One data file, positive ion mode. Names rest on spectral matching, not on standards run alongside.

spec = Spectrum(id="S1", parentMz=180.1010, precursorCharge="1+", peakList=[(81.069, 45, "C6H9+ (C4H5NO2 lost)"), (93.068, 67, "C7H9+ (C3H5NO2 lost)"), (108.043, 52, "C6H6NO+ (C4H8O lost)"), (119.071, 67), (133.052, 160), (134.096, 90, "C9H12N+ (CH2O2 lost)"), (144.079, 75, "C10H10N+ (2 H2O lost)"), (147.067, 57), (162.090, 270, "C10H12NO+ (H2O lost)"), (180.101, 999, "C10H14NO2+ (precursor)")])
-> Likely formula C10H13NO2 ([M+H]+, ion C10H14NO2+). Eluted at 38 s.

spec = Spectrum(id="S2", parentMz=216.1224, precursorCharge="1+", peakList=[(41.038, 544, "C3H5+"), (56.049, 82, "C3H6N+"), (68.049, 999, "C4H6N+"), (72.081, 50, "C4H10N+"), (84.044, 946, "C4H6NO+"), (118.040, 124), (137.080, 62, "C5H13O4+ (C5H5N lost)"), (157.061, 79), (158.071, 70), (170.071, 54)])
-> Likely formula C10H17NO4 ([M+H]+, ion C10H18NO4+). Eluted at 36 s.
Chance of each structure for C10H17NO4 [M+H]+: 35% 1-(5-hydroxypentyl)-5-oxopyrrolidine-2-carboxylic acid, O=C(O)C1CCC(=O)N1CCCCCO; 3% CC(C)(O)CCN1C(=O)CCC1C(=O)O; 62% other

spec = Spectrum(id="S3", parentMz=194.0805, precursorCharge="1+", peakList=[(44.050, 47, "C2H6N+"), (68.049, 49, "C4H6N+"), (87.042, 47, "C4H7O2+"), (110.094, 76), (120.080, 94, "C8H10N+ (C2H2O3 lost)"), (134.893, 75), (135.046, 51), (148.074, 100, "C9H10NO+ (CH2O2 lost)"), (166.048, 115, "C8H8NO3+ (C2H4 lost)"), (194.081, 999, "C10H12NO3+ (precursor)")])
-> Composition C10H12NO3+; not identified further. Eluted at 35 s.
Chance of each structure for C10H11NO3 [M+H]+: 10% N-Formyl-phenylalanine, O=CNC(Cc1ccccc1)C(=O)O; 90% other

spec = Spectrum(id="S4", parentMz=196.0962, precursorCharge="1+", peakList=[(43.017, 199, "C2H3O+"), (45.033, 208, "C2H5O+"), (55.054, 833, "C4H7+"), (59.048, 89, "C3H7O+"), (87.042, 282, "C4H7O2+"), (96.043, 999, "C5H6NO+"), (110.059, 220, "C6H8NO+ (C4H6O2 lost)"), (125.020, 80), (136.074, 142, "C8H10NO+ (C2H4O2 lost)"), (196.098, 188, "C10H14NO3+ (precursor)")])
-> Composition C10H14NO3+; not identified further. Eluted at 32 s.

spec = Spectrum(id="S5", parentMz=166.1221, precursorCharge="1+", peakList=[(46.064, 65, "C2H8N+"), (51.023, 99, "C4H3+"), (65.038, 102, "C5H5+"), (77.038, 999, "C6H5+ (C4H11NO lost)"), (91.054, 232, "C7H7+ (C3H9NO lost)"), (93.068, 30), (103.053, 141, "C8H7+ (C2H9NO lost)")])
-> Composition C10H16NO+; not identified further. Eluted at 29 s.

spec = Spectrum(id="S6", parentMz=236.0912, precursorCharge="1+", peakList=[(122.060, 161, "C7H8NO+"), (146.059, 200, "C9H8NO+ (C3H6O3 lost)"), (148.076, 156, "C9H10NO+ (C3H4O3 lost)"), (162.090, 233, "C10H12NO+ (C2H2O3 lost)"), (172.074, 308, "C11H10NO+ (CH2O2 + H2O lost)"), (190.082, 280), (192.063, 181, "C10H10NO3+ (C2H4O lost)"), (200.069, 999, "C12H10NO2+ (2 H2O lost)"), (218.080, 256, "C12H12NO3+ (H2O lost)"), (236.091, 770, "C12H14NO4+ (precursor)")])
-> Likely formula C12H13NO4 ([M+H]+, ion C12H14NO4+). Eluted at 32 s.
Chance of each structure for C12H13NO4 [M+H]+: 44% O=C1C=C2C3C4ON5C3CCC5C2(CC4O)O1; 8% 8-hydroxy-4-(1-hydroxyethyl)quinoline-2-carboxylic acid, CC(O)c1cc(C(=O)O)nc2c1C=CCC2O; 3% 4-(1,3-benzoxazol-2-yl)cyclopentane-1,2,3-triol, OC1CC(c2nc3ccccc3o2)C(O)C1O; 45% other

spec = Spectrum(id="S7", parentMz=293.0640, precursorCharge="1+", peakList=[(41.037, 178, "C3H5+"), (69.033, 159, "C4H5O+"), (91.053, 364, "C7H7+"), (105.033, 283, "C7H5O+"), (115.054, 615, "C9H7+"), (117.070, 999, "C9H9+"), (127.053, 154, "C10H7+"), (145.064, 548, "C10H9O+"), (173.059, 535, "C11H9O2+"), (229.050, 174, "C13H9O4+ (CH2O2 + H2O lost)")])
-> Likely formula C14H12O7 ([M+H]+, ion C14H13O7+). Eluted at 36 s.

spec = Spectrum(id="S8", parentMz=166.1221, precursorCharge="1+", peakList=[(51.023, 71, "C4H3+"), (65.038, 76, "C5H5+"), (77.038, 999, "C6H5+ (C4H11NO lost)"), (91.054, 295, "C7H7+ (C3H9NO lost)"), (93.070, 30), (103.054, 170, "C8H7+ (C2H9NO lost)"), (121.063, 53, "C8H9O+ (C2H7N lost)")])
-> Composition C10H16NO+; not identified further. Eluted at 31 s.

spec = Spectrum(id="S9", parentMz=166.1221, precursorCharge="1+", peakList=[(77.038, 140, "C6H5+ (C4H11NO lost)"), (91.054, 106, "C7H7+ (C3H9NO lost)"), (93.069, 223, "C7H9+ (C3H7NO lost)"), (103.053, 159, "C8H7+ (C2H9NO lost)"), (108.044, 37), (120.080, 59, "C8H10N+ (C2H6O lost)"), (121.064, 999, "C8H9O+ (C2H7N lost)")])
-> Composition C10H16NO+; not identified further. Eluted at 31 s.

spec = Spectrum(id="S10", parentMz=196.0962, precursorCharge="1+", peakList=[(45.033, 98, "C2H5O+"), (55.054, 888, "C4H7+"), (59.048, 384, "C3H7O+"), (81.032, 160, "C5H5O+"), (83.048, 136, "C5H7O+"), (87.044, 116, "C4H7O2+"), (96.043, 999, "C5H6NO+"), (101.059, 162, "C5H9O2+ (C5H5NO lost)"), (110.059, 241, "C6H8NO+ (C4H6O2 lost)"), (196.095, 117, "C10H14NO3+ (precursor)")])
-> Composition C10H14NO3+; not identified further. Eluted at 30 s.
Chance of each structure for C10H13NO3 [M+H]+: 13% 5-(4-oxo-1-pyridinyl)pentanoic acid, O=C(O)CCCCn1ccc(=O)cc1; 3% O=C([O-])CCCC[n+]1cccc(O)c1 (in silico); 84% other

spec = Spectrum(id="S11", parentMz=166.1221, precursorCharge="1+", peakList=[(43.954, 39), (51.023, 68, "C4H3+"), (55.935, 35), (58.064, 49, "C3H8N+"), (65.038, 45, "C5H5+"), (77.038, 999, "C6H5+ (C4H11NO lost)"), (91.054, 161, "C7H7+ (C3H9NO lost)"), (94.041, 72), (103.053, 236, "C8H7+ (C2H9NO lost)"), (110.061, 40)])
-> Composition C10H16NO+; not identified further. Likely class: Benzene and substituted derivatives. Eluted at 34 s.

spec = Spectrum(id="S12", parentMz=224.0911, precursorCharge="1+", peakList=[(57.031, 51, "C3H5O+"), (58.064, 47, "C3H8N+"), (70.027, 49, "C3H4NO+"), (91.055, 56, "C7H7+"), (98.058, 66, "C5H8NO+"), (132.080, 449, "C9H10N+ (C2H4O4 lost)"), (178.086, 999, "C10H12NO2+ (CH2O2 lost)"), (183.024, 120), (206.080, 45, "C11H12NO3+ (H2O lost)"), (224.091, 277, "C11H14NO4+ (precursor)")])
-> Likely formula C11H13NO4 ([M+H]+, ion C11H14NO4+). Likely class: Carboxylic acids and derivatives. Eluted at 32 s.

spec = Spectrum(id="S13", parentMz=216.1224, precursorCharge="1+", peakList=[(80.049, 69, "C5H6N+"), (114.054, 545, "C5H8NO2+"), (117.073, 105), (130.050, 225, "C5H8NO3+ (C5H10O lost)"), (136.930, 82), (142.049, 999, "C6H8NO3+ (C4H10O lost)"), (155.042, 129), (170.066, 122), (198.112, 402, "C10H16NO3+ (H2O lost)"), (216.123, 500, "C10H18NO4+ (precursor)")])
-> Likely formula C10H17NO4 ([M+H]+, ion C10H18NO4+). Eluted at 39 s.
Chance of each structure for C10H17NO4 [M+H]+: 24% CC(C)(O)CCN1C(=O)CCC1C(=O)O; 6% 1-(5-hydroxypentyl)-5-oxopyrrolidine-2-carboxylic acid, O=C(O)C1CCC(=O)N1CCCCCO; 70% other

spec = Spectrum(id="S14", parentMz=236.0912, precursorCharge="1+", peakList=[(146.097, 999, "C10H12N+ (C2H2O4 lost)"), (160.074, 178, "C10H10NO+ (C2H4O3 lost)"), (172.074, 401, "C11H10NO+ (CH2O2 + H2O lost)"), (174.093, 295, "C11H12NO+ (CH2O3 lost)"), (188.071, 182, "C11H10NO2+ (CH4O2 lost)"), (190.081, 184), (200.068, 509, "C12H10NO2+ (2 H2O lost)"), (209.071, 196), (218.089, 189), (236.091, 427, "C12H14NO4+ (precursor)")])
-> Composition C12H14NO4+; not identified further. Eluted at 37 s.

spec = Spectrum(id="S15", parentMz=216.1224, precursorCharge="1+", peakList=[(41.038, 396, "C3H5+"), (58.968, 106), (68.049, 999, "C4H6N+"), (70.062, 115), (84.043, 391, "C4H6NO+"), (98.079, 375), (111.969, 94), (114.056, 138, "C5H8NO2+"), (118.040, 195), (125.031, 111)])
-> Likely formula C10H17NO4 ([M+H]+, ion C10H18NO4+). Eluted at 39 s.
Chance of each structure for C10H17NO4 [M+H]+: 35% 1-(5-hydroxypentyl)-5-oxopyrrolidine-2-carboxylic acid, O=C(O)C1CCC(=O)N1CCCCCO; 3% CC(C)(O)CCN1C(=O)CCC1C(=O)O; 62% other

spec = Spectrum(id="S16", parentMz=125.0232, precursorCharge="1+", peakList=[(44.996, 124, "CHO2+ (C5H4O lost)"), (50.014, 206), (51.023, 999, "C4H3+ (C2H2O3 lost)"), (51.939, 71), (52.030, 81), (55.934, 196), (56.049, 88), (68.049, 72), (81.044, 78), (98.061, 40)])
-> Composition C6H5O3+; not identified further. Eluted at 31 s.
Chance of each structure: 36% oxepine-2,7-dione, O=c1ccccc(=O)o1 as [M+H]+; 8% 1H-furo[3,4-c]furan-3-one, O=C1OCc2cocc21 as [M+H]+; 6% 2-oxopyran-4-carbaldehyde, O=Cc1ccoc(=O)c1 as [M+H]+; 5% pyrylium-2-carboxylic acid, O=C(O)c1cccc[o+]1 as [M]+; 45% other

spec = Spectrum(id="S17", parentMz=238.1046, precursorCharge="1+", peakList=[(44.021, 254), (55.054, 457, "C4H7+"), (77.037, 195), (91.053, 999), (104.061, 204), (105.071, 295, "C8H9+"), (119.071, 240, "C5H11O3+"), (124.037, 234, "C4H7NNaO2+"), (156.045, 258), (166.040, 240)])
-> Likely formula C10H17NO4 ([M+Na]+, ion C10H17NNaO4+). Another ion of the same compound would help confirm this. Eluted at 37 s.

spec = Spectrum(id="S18", parentMz=220.1168, precursorCharge="1+", peakList=[(70.065, 184), (85.066, 87, "C5H9O+"), (90.055, 999, "C3H8NO2+"), (98.024, 83, "C4H4NO2+"), (123.004, 73), (174.111, 125, "C8H16NO3+ (CH2O2 lost)"), (184.096, 283, "C9H14NO3+ (2 H2O lost)"), (202.018, 148), (202.105, 617, "C9H16NO4+ (H2O lost)"), (220.117, 704, "C9H18NO5+ (precursor)")])
-> Level 3: C9H17NO5 | [M+H]+ | pantothenic acid or isomer | CC(C)(CO)C(O)C(=O)NCCC(=O)O. Eluted at 29 s.

spec = Spectrum(id="S19", parentMz=196.0962, precursorCharge="1+", peakList=[(43.017, 61, "C2H3O+"), (83.048, 46, "C5H7O+"), (87.044, 80, "C4H7O2+"), (96.043, 428, "C5H6NO+"), (96.962, 43), (101.058, 186, "C5H9O2+ (C5H5NO lost)"), (110.060, 135, "C6H8NO+ (C4H6O2 lost)"), (150.114, 40), (178.086, 68, "C10H12NO2+ (H2O lost)"), (196.096, 999, "C10H14NO3+ (precursor)")])
-> Likely formula C10H13NO3 ([M+H]+, ion C10H14NO3+). Eluted at 32 s.
Chance of each structure for C10H13NO3 [M+H]+: 11% CC(CN=Cc1ccco1)CC(=O)O (in silico); 89% other

spec = Spectrum(id="S20", parentMz=224.0911, precursorCharge="1+", peakList=[(77.038, 344, "C6H5+"), (79.053, 722, "C6H7+"), (91.055, 403, "C7H7+"), (103.055, 714, "C8H7+"), (105.069, 999, "C8H9+"), (115.052, 253, "C9H7+"), (117.057, 440), (130.064, 390, "C9H8N+ (C2H6O4 lost)"), (132.080, 442, "C9H10N+ (C2H4O4 lost)"), (135.029, 340)])
-> Likely formula C11H13NO4 ([M+H]+, ion C11H14NO4+). Eluted at 30 s.

spec = Spectrum(id="S21", parentMz=250.1061, precursorCharge="1+", peakList=[(53.039, 84, "C4H5+"), (70.065, 77, "C4H8N+"), (106.027, 73, "C6H4NO+"), (122.023, 213, "C6H4NO2+"), (152.036, 94), (158.096, 70, "C11H12N+ (C2H4O4 lost)"), (188.071, 270, "C11H10NO2+ (C2H6O2 lost)"), (204.098, 169), (232.096, 202, "C13H14NO3+ (H2O lost)"), (250.106, 999, "C13H16NO4+ (precursor)")])
-> Best ion formula, uncertain: C13H16NO4+. Eluted at 35 s.

spec = Spectrum(id="S22", parentMz=236.0912, precursorCharge="1+", peakList=[(84.080, 47, "C5H10N+"), (146.096, 158, "C10H12N+ (C2H2O4 lost)"), (160.076, 55, "C10H10NO+ (C2H4O3 lost)"), (162.087, 72), (174.090, 244, "C11H12NO+ (CH2O3 lost)"), (200.069, 245, "C12H10NO2+ (2 H2O lost)"), (206.987, 48), (218.080, 105, "C12H12NO3+ (H2O lost)"), (218.095, 60), (236.091, 999, "C12H14NO4+ (precursor)")])
-> Likely formula C12H13NO4 ([M+H]+, ion C12H14NO4+). Eluted at 37 s.

spec = Spectrum(id="S23", parentMz=198.1119, precursorCharge="1+", peakList=[(81.032, 999, "C5H5O+"), (85.075, 241), (108.080, 256, "C7H10N+ (C3H6O3 lost)"), (111.044, 210, "C6H7O2+ (C4H9NO lost)"), (112.039, 271, "C5H6NO2+ (C5H10O lost)"), (136.074, 424, "C8H10NO+ (C2H6O2 lost)"), (149.083, 270), (152.106, 188, "C9H14NO+ (CH2O2 lost)"), (180.101, 419, "C10H14NO2+ (H2O lost)"), (183.047, 165)])
-> Likely formula C10H15NO3 ([M+H]+, ion C10H16NO3+). Eluted at 28 s.
Chance of each structure for C10H15NO3 [M+H]+: 33% 2-(furan-2-ylmethylamino)-3-methylbutanoic acid, CC(C)C(NCc1ccco1)C(=O)O; 67% other

spec = Spectrum(id="S24", parentMz=355.1589, precursorCharge="1+", peakList=[(70.065, 46, "C4H8N+"), (116.070, 999, "C5H10NO2+"), (212.100, 34), (240.097, 262, "C10H14N3O4+"), (338.130, 36), (355.154, 153)])
-> Likely formula C15H22N4O6 ([M+H]+, ion C15H23N4O6+). Eluted at 33 s.
Chance of each structure for C15H22N4O6 [M+H]+: 22% NC(=O)CCC(NC(=O)C1CCC(=O)N1)C(=O)N1CCCC1C(=O)O (in silico); 78% other

spec = Spectrum(id="S25", parentMz=224.0911, precursorCharge="1+", peakList=[(43.053, 384, "C3H7+"), (77.037, 593, "C6H5+"), (79.054, 381, "C6H7+"), (91.055, 828, "C7H7+"), (103.055, 389, "C8H7+"), (105.069, 999, "C8H9+"), (108.042, 567), (131.073, 414), (134.033, 499), (134.060, 429, "C8H8NO+ (C3H6O3 lost)")])
-> Likely formula C11H13NO4 ([M+H]+, ion C11H14NO4+). Eluted at 32 s.
Chance of each structure for C11H13NO4 [M+H]+: 5% 4-(carboxymethyl)phenylalanine, NC(Cc1ccc(CC(=O)O)cc1)C(=O)O; 5% O=C(O)C1CC2=C(C=C3OCOC3C2)CN1; 90% other

spec = Spectrum(id="S26", parentMz=293.0640, precursorCharge="1+", peakList=[(203.070, 96, "C12H11O3+ (C2H2O4 lost)"), (229.048, 180, "C13H9O4+ (CH2O2 + H2O lost)"), (231.063, 64, "C13H11O4+ (CH2O3 lost)"), (257.044, 999, "C14H9O5+ (2 H2O lost)"), (275.055, 188, "C14H11O6+ (H2O lost)"), (293.062, 211, "C14H13O7+ (precursor)")])
-> Likely formula C14H12O7 ([M+H]+, ion C14H13O7+). Eluted at 38 s.

spec = Spectrum(id="S27", parentMz=166.1221, precursorCharge="1+", peakList=[(46.064, 108, "C2H8N+"), (55.018, 55, "C3H3O+"), (55.054, 56, "C4H7+"), (77.039, 103, "C6H5+ (C4H11NO lost)"), (91.054, 74, "C7H7+ (C3H9NO lost)"), (93.032, 58, "C6H5O+ (C4H11N lost)"), (93.070, 232, "C7H9+ (C3H7NO lost)"), (103.053, 280, "C8H7+ (C2H9NO lost)"), (120.080, 103, "C8H10N+ (C2H6O lost)"), (121.064, 999, "C8H9O+ (C2H7N lost)")])
-> Composition C10H16NO+; not identified further. Eluted at 34 s.

spec = Spectrum(id="S28", parentMz=260.1120, precursorCharge="1+", peakList=[(67.054, 34), (112.039, 227, "C5H6NO2+"), (113.059, 462, "C6H9O2+"), (115.037, 40, "C5H7O3+"), (122.097, 41, "C8H12N+"), (130.050, 999, "C5H8NO3+"), (148.061, 109, "C5H10NO4+"), (201.015, 40), (242.102, 195, "C11H16NO5+ (H2O lost)"), (260.111, 344, "C11H18NO6+ (precursor)")])
-> Likely formula C11H17NO6 ([M+H]+, ion C11H18NO6+). Eluted at 35 s.

spec = Spectrum(id="S29", parentMz=293.0640, precursorCharge="1+", peakList=[(69.033, 45, "C4H5O+"), (91.054, 42, "C7H7+"), (117.070, 66, "C9H9+"), (173.059, 304, "C11H9O2+"), (175.075, 65, "C11H11O2+"), (201.053, 199, "C12H9O3+ (C2H4O4 lost)"), (203.071, 65, "C12H11O3+ (C2H2O4 lost)"), (229.049, 999, "C13H9O4+ (CH2O2 + H2O lost)"), (231.065, 46, "C13H11O4+ (CH2O3 lost)"), (257.043, 266, "C14H9O5+ (2 H2O lost)")])
-> Likely formula C14H12O7 ([M+H]+, ion C14H13O7+). Eluted at 36 s.

spec = Spectrum(id="S30", parentMz=293.0640, precursorCharge="1+", peakList=[(69.033, 154, "C4H5O+"), (83.060, 115), (91.055, 315, "C7H7+"), (105.033, 470, "C7H5O+"), (115.054, 414, "C9H7+"), (117.069, 999, "C9H9+"), (127.054, 121, "C10H7+"), (145.064, 545, "C10H9O+"), (173.059, 393, "C11H9O2+"), (201.055, 113, "C12H9O3+ (C2H4O4 lost)")])
-> Likely formula C14H12O7 ([M+H]+, ion C14H13O7+). Eluted at 39 s.

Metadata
Organism: Penicillium atrosanguineum
Mass spectrometer: 6545 Q-TOF LC/MS
Study design: Wild type Penicillium species were grown on different media to find what triggers production of the pigment phoenicin. Runs cover several media for P. atrosanguineum, and CY30 versus CY90 media for four species.
Medium: MEA-OX
Genotype: wild type
Extract: methanol 1:1
Time: 11 days
Strain: 34669
Study: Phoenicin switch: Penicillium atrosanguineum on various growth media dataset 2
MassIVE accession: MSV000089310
